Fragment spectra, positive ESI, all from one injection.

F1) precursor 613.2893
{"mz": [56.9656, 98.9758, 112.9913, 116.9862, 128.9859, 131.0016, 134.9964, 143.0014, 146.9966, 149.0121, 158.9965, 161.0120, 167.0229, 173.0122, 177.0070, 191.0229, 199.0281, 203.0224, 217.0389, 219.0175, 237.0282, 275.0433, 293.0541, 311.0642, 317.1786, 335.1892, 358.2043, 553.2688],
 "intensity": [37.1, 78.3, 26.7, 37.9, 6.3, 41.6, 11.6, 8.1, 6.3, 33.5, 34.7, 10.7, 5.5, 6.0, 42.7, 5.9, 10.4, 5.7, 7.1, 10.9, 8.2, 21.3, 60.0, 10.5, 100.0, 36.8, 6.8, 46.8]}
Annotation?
Not annotated. Collision energy 27.5.

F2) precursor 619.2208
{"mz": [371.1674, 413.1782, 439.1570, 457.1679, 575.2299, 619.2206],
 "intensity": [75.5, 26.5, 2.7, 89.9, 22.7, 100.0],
 "label": ["C16H28NaO8+", "C18H30NaO9+", "", "C19H30NaO11+", "C24H40NaO14+", "C25H40NaO16+ precursor"]}
Annotation?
Ion C25H40NaO16+, likely [M+Na]+ of C25H40O16; structure open. Collision energy 27.5.

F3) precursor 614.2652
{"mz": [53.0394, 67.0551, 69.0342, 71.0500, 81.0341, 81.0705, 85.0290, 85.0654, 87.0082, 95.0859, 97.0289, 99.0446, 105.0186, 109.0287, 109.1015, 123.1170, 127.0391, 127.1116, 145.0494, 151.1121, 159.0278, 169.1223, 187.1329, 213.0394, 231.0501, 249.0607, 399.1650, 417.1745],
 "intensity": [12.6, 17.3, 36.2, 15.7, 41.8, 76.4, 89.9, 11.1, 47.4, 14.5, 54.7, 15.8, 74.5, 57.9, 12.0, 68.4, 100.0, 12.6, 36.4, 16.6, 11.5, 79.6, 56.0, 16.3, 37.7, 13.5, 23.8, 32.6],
 "label": ["C4H5+", "C5H7+", "C4H5O+", "C4H7O+", "C5H5O+", "C6H9+", "C4H5O2+", "C5H9O+", "C3H3O3+", "C7H11+", "C5H5O2+", "C5H7O2+", "C3H5O4+", "C6H5O2+", "C8H13+", "C9H15+", "C6H7O3+", "C8H15O+", "C6H9O4+", "C10H15O+", "", "C10H17O2+", "C10H19O3+", "C9H9O6+", "C9H11O7+", "C9H13O8+", "", ""]}
Which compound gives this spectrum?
Ion C25H44NO16+, likely [M+NH4]+ of C25H40O16; structure open. Collision energy 27.5.

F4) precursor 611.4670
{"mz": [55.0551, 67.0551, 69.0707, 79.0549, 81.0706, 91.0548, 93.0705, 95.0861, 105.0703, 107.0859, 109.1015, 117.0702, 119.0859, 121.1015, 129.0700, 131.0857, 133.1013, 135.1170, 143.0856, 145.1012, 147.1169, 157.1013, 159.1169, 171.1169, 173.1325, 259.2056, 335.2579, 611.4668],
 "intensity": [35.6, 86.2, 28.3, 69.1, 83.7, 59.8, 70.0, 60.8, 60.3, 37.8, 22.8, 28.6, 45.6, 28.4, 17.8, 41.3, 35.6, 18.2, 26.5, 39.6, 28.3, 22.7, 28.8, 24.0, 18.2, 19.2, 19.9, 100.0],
 "label": ["C4H7+", "C5H7+", "C5H9+", "C6H7+", "C6H9+", "C7H7+", "C7H9+", "C7H11+", "C8H9+", "C8H11+", "C8H13+", "C9H9+", "C9H11+", "C9H13+", "C10H9+", "C10H11+", "C10H13+", "C10H15+", "C11H11+", "C11H13+", "C11H15+", "C12H13+", "C12H15+", "C13H15+", "C13H17+", "C18H27O+", "C21H35O3+", "C39H63O5+ precursor"]}
What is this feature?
Ion formula C39H63O5+; adduct and structure open. Collision energy 27.5.

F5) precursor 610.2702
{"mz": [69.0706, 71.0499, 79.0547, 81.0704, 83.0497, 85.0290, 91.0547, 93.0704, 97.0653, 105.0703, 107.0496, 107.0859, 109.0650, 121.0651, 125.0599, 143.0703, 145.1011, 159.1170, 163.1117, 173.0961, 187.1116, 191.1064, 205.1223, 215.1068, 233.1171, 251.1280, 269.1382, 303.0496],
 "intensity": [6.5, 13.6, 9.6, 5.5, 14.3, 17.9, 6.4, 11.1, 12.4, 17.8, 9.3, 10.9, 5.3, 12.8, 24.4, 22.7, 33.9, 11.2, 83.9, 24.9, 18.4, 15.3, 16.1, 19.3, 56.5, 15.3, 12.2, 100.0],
 "label": ["C5H9+", "C4H7O+", "C6H7+", "C6H9+", "C5H7O+", "C4H5O2+", "C7H7+", "C7H9+", "C6H9O+", "C8H9+", "C7H7O+", "C8H11+", "C7H9O+", "C8H9O+", "C7H9O2+", "C7H11O3+", "C11H13+", "C12H15+", "C11H15O+", "C12H13O+", "C13H15O+", "C12H15O2+", "C13H17O2+", "C14H15O2+", "C14H17O3+", "C14H19O4+", "C14H21O5+", "C15H11O7+"]}
Identity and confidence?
Ion C26H44NO15+, likely [M+NH4]+ of C26H40O15; structure open. Collision energy 27.5.

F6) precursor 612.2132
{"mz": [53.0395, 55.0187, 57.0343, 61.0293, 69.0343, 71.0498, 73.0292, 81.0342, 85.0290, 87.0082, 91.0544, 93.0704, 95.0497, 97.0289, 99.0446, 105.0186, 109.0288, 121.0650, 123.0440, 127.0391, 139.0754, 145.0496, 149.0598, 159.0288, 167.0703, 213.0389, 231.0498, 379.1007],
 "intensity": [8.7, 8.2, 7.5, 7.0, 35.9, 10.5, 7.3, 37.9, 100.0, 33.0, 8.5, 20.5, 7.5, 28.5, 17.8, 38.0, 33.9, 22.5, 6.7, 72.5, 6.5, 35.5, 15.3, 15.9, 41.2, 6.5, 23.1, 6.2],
 "label": ["C4H5+", "C3H3O+", "C3H5O+", "C2H5O2+", "C4H5O+", "C4H7O+", "C3H5O2+", "C5H5O+", "C4H5O2+", "C3H3O3+", "C7H7+", "C7H9+", "C6H7O+", "C5H5O2+", "C5H7O2+", "C3H5O4+", "C6H5O2+", "C8H9O+", "C7H7O2+", "C6H7O3+", "C8H11O2+", "C6H9O4+", "C9H9O2+", "C6H7O5+", "C9H11O3+", "C9H9O6+", "C9H11O7+", ""]}
Which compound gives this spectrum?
Ion formula C24H38NO17+; adduct and structure open. Collision energy 27.5.

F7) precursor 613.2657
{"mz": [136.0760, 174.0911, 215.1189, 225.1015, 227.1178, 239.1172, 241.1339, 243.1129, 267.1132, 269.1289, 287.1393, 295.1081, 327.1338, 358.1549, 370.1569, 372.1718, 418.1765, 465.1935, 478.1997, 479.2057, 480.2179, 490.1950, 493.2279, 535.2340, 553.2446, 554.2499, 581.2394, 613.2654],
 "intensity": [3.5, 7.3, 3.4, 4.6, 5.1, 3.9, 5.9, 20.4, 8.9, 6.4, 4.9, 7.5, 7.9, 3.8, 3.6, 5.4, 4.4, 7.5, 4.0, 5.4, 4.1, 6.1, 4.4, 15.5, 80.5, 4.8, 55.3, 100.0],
 "label": ["C8H10NO+", "C11H12NO+", "C13H15N2O+", "", "C14H15N2O+", "", "C15H17N2O+", "C14H15N2O2+", "C16H15N2O2+", "C16H17N2O2+", "C16H19N2O3+", "C17H15N2O3+", "C18H19N2O4+", "C22H20N3O2+", "", "C23H22N3O2+", "C24H24N3O4+", "C28H25N4O3+", "", "", "C31H30NO4+", "", "", "C32H31N4O4+", "C32H33N4O5+", "", "C33H33N4O6+", "C34H37N4O7+ precursor"]}
What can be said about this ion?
Ion C34H37N4O7+, likely [M+H]+ of C34H36N4O7; structure open. Collision energy 27.5.

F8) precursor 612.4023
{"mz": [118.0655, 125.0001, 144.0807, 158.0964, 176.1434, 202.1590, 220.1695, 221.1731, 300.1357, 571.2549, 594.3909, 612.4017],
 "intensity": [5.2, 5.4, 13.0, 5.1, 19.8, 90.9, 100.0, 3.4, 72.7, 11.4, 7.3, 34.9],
 "label": ["C8H8N+", "C2H6O4P+", "C10H10N+", "C11H12N+", "C12H18N+", "C14H20N+", "C14H22NO+", "", "C14H23NO4P+", "", "C33H57NO6P+", "C33H59NO7P+ precursor"]}
What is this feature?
Formula only (level 4): C33H58NO7P, [M+H]+. Collision energy 27.5.

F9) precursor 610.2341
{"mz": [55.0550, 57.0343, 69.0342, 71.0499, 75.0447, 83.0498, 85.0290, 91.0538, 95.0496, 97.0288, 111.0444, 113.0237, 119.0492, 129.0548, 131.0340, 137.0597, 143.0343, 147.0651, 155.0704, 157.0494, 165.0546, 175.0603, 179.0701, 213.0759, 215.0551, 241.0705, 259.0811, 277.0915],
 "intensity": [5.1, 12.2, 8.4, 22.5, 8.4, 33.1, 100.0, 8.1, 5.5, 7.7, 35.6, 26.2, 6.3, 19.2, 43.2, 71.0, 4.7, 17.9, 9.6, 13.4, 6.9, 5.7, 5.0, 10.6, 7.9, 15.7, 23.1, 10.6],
 "label": ["C4H7+", "C3H5O+", "C4H5O+", "C4H7O+", "C3H7O2+", "C5H7O+", "C4H5O2+", "C7H7+", "C6H7O+", "C5H5O2+", "C6H7O2+", "C5H5O3+", "C8H7O+", "C6H9O3+", "C5H7O4+", "C8H9O2+", "C6H7O4+", "C6H11O4+", "C8H11O3+", "C7H9O4+", "C9H9O3+", "C7H11O5+", "C10H11O3+", "C10H13O5+", "C9H11O6+", "C11H13O6+", "C11H15O7+", "C11H17O8+"]}
Which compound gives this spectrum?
Ion C25H40NO16+, likely [M+NH4]+ of C25H36O16; structure open. Collision energy 27.5.

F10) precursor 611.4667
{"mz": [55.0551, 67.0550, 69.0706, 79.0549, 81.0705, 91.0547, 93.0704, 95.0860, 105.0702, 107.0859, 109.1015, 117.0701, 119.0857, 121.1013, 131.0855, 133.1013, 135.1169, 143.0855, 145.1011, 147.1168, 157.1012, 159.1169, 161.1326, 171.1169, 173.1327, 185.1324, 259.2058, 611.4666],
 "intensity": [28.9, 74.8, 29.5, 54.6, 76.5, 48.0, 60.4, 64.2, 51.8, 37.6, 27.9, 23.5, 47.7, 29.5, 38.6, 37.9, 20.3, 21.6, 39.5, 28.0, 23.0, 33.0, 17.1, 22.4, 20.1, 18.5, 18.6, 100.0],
 "label": ["C4H7+", "C5H7+", "C5H9+", "C6H7+", "C6H9+", "C7H7+", "C7H9+", "C7H11+", "C8H9+", "C8H11+", "C8H13+", "C9H9+", "C9H11+", "C9H13+", "C10H11+", "C10H13+", "C10H15+", "C11H11+", "C11H13+", "C11H15+", "C12H13+", "C12H15+", "C12H17+", "C13H15+", "C13H17+", "C14H17+", "C18H27O+", "C39H63O5+ precursor"]}
Identity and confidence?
Ion formula C39H63O5+; adduct and structure open. Collision energy 27.5.

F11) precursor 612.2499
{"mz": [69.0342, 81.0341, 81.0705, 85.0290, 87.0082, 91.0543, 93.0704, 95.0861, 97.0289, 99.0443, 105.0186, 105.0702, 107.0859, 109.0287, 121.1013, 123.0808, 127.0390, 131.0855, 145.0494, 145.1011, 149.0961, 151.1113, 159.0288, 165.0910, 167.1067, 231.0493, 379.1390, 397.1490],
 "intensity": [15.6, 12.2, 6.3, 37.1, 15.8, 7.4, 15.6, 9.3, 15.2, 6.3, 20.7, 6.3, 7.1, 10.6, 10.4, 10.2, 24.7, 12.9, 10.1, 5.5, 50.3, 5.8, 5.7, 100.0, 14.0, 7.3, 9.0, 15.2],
 "label": ["C4H5O+", "C5H5O+", "C6H9+", "C4H5O2+", "C3H3O3+", "C7H7+", "C7H9+", "C7H11+", "C5H5O2+", "C5H7O2+", "C3H5O4+", "C8H9+", "C8H11+", "C6H5O2+", "C9H13+", "C8H11O+", "C6H7O3+", "C10H11+", "C6H9O4+", "C11H13+", "C10H13O+", "C10H15O+", "C6H7O5+", "C10H13O2+", "C10H15O2+", "C9H11O7+", "", ""]}
Annotation?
Ion C25H42NO16+, likely [M+NH4]+ of C25H38O16; structure open. Collision energy 27.5.

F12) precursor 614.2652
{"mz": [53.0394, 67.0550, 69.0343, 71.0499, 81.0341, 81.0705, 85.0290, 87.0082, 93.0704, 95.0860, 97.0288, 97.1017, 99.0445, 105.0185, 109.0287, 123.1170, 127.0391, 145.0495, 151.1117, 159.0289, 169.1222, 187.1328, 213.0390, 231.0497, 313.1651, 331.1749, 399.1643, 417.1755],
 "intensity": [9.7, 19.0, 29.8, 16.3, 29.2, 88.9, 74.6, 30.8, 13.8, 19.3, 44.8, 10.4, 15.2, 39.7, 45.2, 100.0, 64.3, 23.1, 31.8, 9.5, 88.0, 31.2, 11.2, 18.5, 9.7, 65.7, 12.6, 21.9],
 "label": ["C4H5+", "C5H7+", "C4H5O+", "C4H7O+", "C5H5O+", "C6H9+", "C4H5O2+", "C3H3O3+", "C7H9+", "C7H11+", "C5H5O2+", "C7H13+", "C5H7O2+", "C3H5O4+", "C6H5O2+", "C9H15+", "C6H7O3+", "C6H9O4+", "C10H15O+", "C6H7O5+", "C10H17O2+", "C10H19O3+", "C9H9O6+", "C9H11O7+", "C16H25O6+", "C16H27O7+", "", "C19H29O10+"]}
Which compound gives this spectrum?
Ion C25H44NO16+, likely [M+NH4]+ of C25H40O16; structure open. Collision energy 27.5.

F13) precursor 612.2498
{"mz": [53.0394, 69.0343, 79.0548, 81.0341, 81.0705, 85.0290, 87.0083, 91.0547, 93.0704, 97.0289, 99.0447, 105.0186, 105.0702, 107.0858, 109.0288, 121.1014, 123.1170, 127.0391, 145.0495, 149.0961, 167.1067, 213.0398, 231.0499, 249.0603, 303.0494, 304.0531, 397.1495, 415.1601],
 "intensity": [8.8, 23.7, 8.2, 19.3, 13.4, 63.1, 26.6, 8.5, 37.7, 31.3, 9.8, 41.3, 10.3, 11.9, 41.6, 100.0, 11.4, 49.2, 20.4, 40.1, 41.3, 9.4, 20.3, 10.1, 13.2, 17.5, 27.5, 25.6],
 "label": ["C4H5+", "C4H5O+", "C6H7+", "C5H5O+", "C6H9+", "C4H5O2+", "C3H3O3+", "C7H7+", "C7H9+", "C5H5O2+", "C5H7O2+", "C3H5O4+", "C8H9+", "C8H11+", "C6H5O2+", "C9H13+", "C9H15+", "C6H7O3+", "C6H9O4+", "C10H13O+", "C10H15O2+", "C9H9O6+", "C9H11O7+", "C9H13O8+", "C15H11O7+", "", "", "C19H27O10+"]}
Best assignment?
Ion C25H42NO16+, likely [M+NH4]+ of C25H38O16; structure open. Collision energy 27.5.

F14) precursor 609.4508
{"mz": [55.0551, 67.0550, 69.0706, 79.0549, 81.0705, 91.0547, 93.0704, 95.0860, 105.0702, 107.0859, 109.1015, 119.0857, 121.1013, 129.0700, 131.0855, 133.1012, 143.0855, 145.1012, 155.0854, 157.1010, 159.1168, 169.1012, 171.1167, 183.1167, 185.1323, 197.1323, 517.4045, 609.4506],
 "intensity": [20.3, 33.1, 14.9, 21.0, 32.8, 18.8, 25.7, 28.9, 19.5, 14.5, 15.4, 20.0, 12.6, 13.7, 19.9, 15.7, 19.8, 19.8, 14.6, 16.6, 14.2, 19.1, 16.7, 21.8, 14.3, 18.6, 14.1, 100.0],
 "label": ["C4H7+", "C5H7+", "C5H9+", "C6H7+", "C6H9+", "C7H7+", "C7H9+", "C7H11+", "C8H9+", "C8H11+", "C8H13+", "C9H11+", "C9H13+", "C10H9+", "C10H11+", "C10H13+", "C11H11+", "C11H13+", "C12H11+", "C12H13+", "C12H15+", "C13H13+", "C13H15+", "C14H15+", "C14H17+", "C15H17+", "C36H53O2+", "C39H61O5+ precursor"]}
What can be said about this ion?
Ion formula C39H61O5+; adduct and structure open. Collision energy 27.5.

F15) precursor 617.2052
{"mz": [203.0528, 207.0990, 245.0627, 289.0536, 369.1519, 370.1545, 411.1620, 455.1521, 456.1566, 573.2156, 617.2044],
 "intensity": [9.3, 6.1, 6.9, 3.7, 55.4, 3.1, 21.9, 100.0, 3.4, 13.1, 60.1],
 "label": ["C6H12NaO6+", "C10H16NaO3+", "C8H14NaO7+", "", "C16H26NaO8+", "", "C18H28NaO9+", "C19H28NaO11+", "", "C24H38NaO14+", "C25H38NaO16+ precursor"]}
Identity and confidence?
Ion C25H38NaO16+, likely [M+Na]+ of C25H38O16; structure open. Collision energy 27.5.

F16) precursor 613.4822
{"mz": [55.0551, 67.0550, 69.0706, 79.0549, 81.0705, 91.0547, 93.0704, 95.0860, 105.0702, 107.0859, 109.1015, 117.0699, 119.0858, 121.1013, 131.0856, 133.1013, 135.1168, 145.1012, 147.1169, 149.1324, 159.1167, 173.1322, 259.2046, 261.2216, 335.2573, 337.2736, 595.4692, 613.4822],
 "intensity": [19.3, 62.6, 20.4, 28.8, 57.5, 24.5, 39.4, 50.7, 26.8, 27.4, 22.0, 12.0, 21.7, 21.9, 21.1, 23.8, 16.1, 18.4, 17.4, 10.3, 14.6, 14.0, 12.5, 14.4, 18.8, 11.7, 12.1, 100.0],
 "label": ["C4H7+", "C5H7+", "C5H9+", "C6H7+", "C6H9+", "C7H7+", "C7H9+", "C7H11+", "C8H9+", "C8H11+", "C8H13+", "C9H9+", "C9H11+", "C9H13+", "C10H11+", "C10H13+", "C10H15+", "C11H13+", "C11H15+", "C11H17+", "C12H15+", "C13H17+", "", "C18H29O+", "", "C21H37O3+", "", "C39H65O5+ precursor"]}
What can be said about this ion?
Ion C39H65O5+, likely [M+H]+ of C39H64O5; structure open. Collision energy 27.5.

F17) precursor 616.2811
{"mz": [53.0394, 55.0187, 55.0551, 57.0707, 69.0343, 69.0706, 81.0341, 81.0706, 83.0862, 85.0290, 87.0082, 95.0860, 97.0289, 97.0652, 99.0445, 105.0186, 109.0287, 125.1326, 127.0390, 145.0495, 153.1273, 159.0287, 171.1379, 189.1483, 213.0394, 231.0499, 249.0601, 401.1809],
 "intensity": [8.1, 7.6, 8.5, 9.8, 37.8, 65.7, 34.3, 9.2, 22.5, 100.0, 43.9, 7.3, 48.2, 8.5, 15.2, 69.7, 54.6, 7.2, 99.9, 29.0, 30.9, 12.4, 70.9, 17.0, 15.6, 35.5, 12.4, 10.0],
 "label": ["C4H5+", "C3H3O+", "C4H7+", "C4H9+", "C4H5O+", "C5H9+", "C5H5O+", "C6H9+", "C6H11+", "C4H5O2+", "C3H3O3+", "C7H11+", "C5H5O2+", "C6H9O+", "C5H7O2+", "C3H5O4+", "C6H5O2+", "C9H17+", "C6H7O3+", "C6H9O4+", "C10H17O+", "C6H7O5+", "C10H19O2+", "C10H21O3+", "C9H9O6+", "C9H11O7+", "C9H13O8+", ""]}
Best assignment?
Ion C25H46NO16+, likely [M+NH4]+ of C25H42O16; structure open. Collision energy 27.5.

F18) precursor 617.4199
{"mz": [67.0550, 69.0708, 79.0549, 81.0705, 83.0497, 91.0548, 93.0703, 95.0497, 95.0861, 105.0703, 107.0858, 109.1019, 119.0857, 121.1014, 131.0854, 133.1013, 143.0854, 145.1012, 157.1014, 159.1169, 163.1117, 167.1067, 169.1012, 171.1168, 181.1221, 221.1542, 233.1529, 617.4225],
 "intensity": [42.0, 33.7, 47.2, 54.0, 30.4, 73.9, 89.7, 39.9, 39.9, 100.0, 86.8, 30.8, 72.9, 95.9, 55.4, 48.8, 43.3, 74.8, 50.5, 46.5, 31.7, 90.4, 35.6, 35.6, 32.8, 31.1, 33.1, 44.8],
 "label": ["C5H7+", "C5H9+", "C6H7+", "C6H9+", "C5H7O+", "C7H7+", "C7H9+", "C6H7O+", "C7H11+", "C8H9+", "C8H11+", "C8H13+", "C9H11+", "C9H13+", "C10H11+", "C10H13+", "C11H11+", "C11H13+", "C12H13+", "C12H15+", "C11H15O+", "C10H15O2+", "C13H13+", "C13H15+", "C11H17O2+", "C14H21O2+", "", "C40H57O5+ precursor"]}
Best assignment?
Ion C40H57O5+, likely [M+H]+ of C40H56O5; structure open. Collision energy 27.5.

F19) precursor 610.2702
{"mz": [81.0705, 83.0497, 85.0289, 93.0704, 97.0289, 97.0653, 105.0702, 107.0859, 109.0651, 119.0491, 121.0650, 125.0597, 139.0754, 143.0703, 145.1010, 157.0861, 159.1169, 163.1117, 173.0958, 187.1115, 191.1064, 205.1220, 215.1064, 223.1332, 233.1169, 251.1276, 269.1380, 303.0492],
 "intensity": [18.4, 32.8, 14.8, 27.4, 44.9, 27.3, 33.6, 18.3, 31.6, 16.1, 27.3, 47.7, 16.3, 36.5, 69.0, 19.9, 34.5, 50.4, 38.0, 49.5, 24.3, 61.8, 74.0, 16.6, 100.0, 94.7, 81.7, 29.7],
 "label": ["C6H9+", "C5H7O+", "C4H5O2+", "C7H9+", "C5H5O2+", "C6H9O+", "C8H9+", "C8H11+", "C7H9O+", "C8H7O+", "C8H9O+", "C7H9O2+", "C8H11O2+", "C7H11O3+", "C11H13+", "C8H13O3+", "C12H15+", "C11H15O+", "C12H13O+", "C13H15O+", "C12H15O2+", "C13H17O2+", "C14H15O2+", "C13H19O3+", "C14H17O3+", "C14H19O4+", "C14H21O5+", ""]}
What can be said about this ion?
Ion C26H44NO15+, likely [M+NH4]+ of C26H40O15; structure open. Collision energy 27.5.

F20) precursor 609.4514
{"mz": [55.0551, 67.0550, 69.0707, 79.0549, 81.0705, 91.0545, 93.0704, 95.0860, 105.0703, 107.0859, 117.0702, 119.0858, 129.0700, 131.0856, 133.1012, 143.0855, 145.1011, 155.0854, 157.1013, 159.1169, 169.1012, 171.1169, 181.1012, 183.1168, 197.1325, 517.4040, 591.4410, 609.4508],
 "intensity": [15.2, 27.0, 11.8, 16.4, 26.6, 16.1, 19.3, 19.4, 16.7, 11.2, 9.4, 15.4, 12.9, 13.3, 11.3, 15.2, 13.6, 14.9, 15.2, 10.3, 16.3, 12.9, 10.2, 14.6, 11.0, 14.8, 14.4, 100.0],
 "label": ["C4H7+", "C5H7+", "C5H9+", "C6H7+", "C6H9+", "C7H7+", "C7H9+", "C7H11+", "C8H9+", "C8H11+", "C9H9+", "C9H11+", "C10H9+", "C10H11+", "C10H13+", "C11H11+", "C11H13+", "C12H11+", "C12H13+", "C12H15+", "C13H13+", "C13H15+", "C14H13+", "C14H15+", "C15H17+", "C36H53O2+", "C39H59O4+", "C39H61O5+ precursor"]}
What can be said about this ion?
Ion formula C39H61O5+; adduct and structure open. Collision energy 27.5.

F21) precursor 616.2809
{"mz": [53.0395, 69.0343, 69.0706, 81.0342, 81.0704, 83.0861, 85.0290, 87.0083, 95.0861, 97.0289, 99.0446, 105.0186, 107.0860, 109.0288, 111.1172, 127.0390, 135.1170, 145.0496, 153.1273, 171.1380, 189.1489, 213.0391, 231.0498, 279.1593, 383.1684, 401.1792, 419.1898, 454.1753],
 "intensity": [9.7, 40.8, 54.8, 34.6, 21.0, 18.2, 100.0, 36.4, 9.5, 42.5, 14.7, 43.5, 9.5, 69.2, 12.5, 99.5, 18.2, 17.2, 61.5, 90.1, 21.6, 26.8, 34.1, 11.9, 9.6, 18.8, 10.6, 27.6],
 "label": ["C4H5+", "C4H5O+", "C5H9+", "C5H5O+", "C6H9+", "C6H11+", "C4H5O2+", "C3H3O3+", "C7H11+", "C5H5O2+", "C5H7O2+", "C3H5O4+", "C8H11+", "C6H5O2+", "C8H15+", "C6H7O3+", "C10H15+", "C6H9O4+", "C10H17O+", "C10H19O2+", "C10H21O3+", "C9H9O6+", "C9H11O7+", "C16H23O4+", "", "", "", ""]}
Annotation?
Ion C25H46NO16+, likely [M+NH4]+ of C25H42O16; structure open. Collision energy 27.5.

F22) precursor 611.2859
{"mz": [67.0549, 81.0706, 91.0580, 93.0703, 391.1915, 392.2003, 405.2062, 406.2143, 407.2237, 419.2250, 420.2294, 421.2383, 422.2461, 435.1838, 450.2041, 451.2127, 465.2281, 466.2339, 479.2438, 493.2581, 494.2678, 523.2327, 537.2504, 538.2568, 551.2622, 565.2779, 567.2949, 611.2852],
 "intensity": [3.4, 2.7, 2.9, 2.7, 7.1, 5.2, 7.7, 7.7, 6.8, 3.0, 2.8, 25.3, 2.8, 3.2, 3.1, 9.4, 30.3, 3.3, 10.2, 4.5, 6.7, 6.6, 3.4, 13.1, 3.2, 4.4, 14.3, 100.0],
 "label": ["C5H7+", "C6H9+", "", "C7H9+", "", "", "C26H29O4+", "", "", "", "C25H30N3O3+", "", "", "C29H25NO3+•", "C25H28N3O5+", "", "", "", "", "", "", "", "C32H33N4O4+", "C32H34N4O4+•", "", "", "", "C35H39N4O6+ precursor"]}
Best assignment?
Ion C35H39N4O6+, likely [M+H]+ of C35H38N4O6; structure open. Class: Tetrapyrroles and derivatives. Collision energy 27.5.
Chance of each structure for C35H38N4O6 [M+H]+: CCC1=C(C)C2=NC1=CC1=NC(=C(CC(=O)OC)C3=NC(=CC4=NC(=C2)C(CC)=C4C)C(C)C3CCC(=O)O)C(C(=O)O)=C1C (in silico) (0.06) | CCC1c2cc3[nH]c4c(c3C)C(=O)C(C(=O)O)c4c3nc(cc4[nH]c(cc(n2)C1C)c(C(C)=O)c4C)C(C)C3CCC(=O)OC (0.06) | none of these (0.88)

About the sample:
Species named by the depositors: Leonurus japonicus
Mass spectrometer: Q Exactive
Title: Reference metabolome of Leonurus japonicus, several tissues, redundant spectra removed
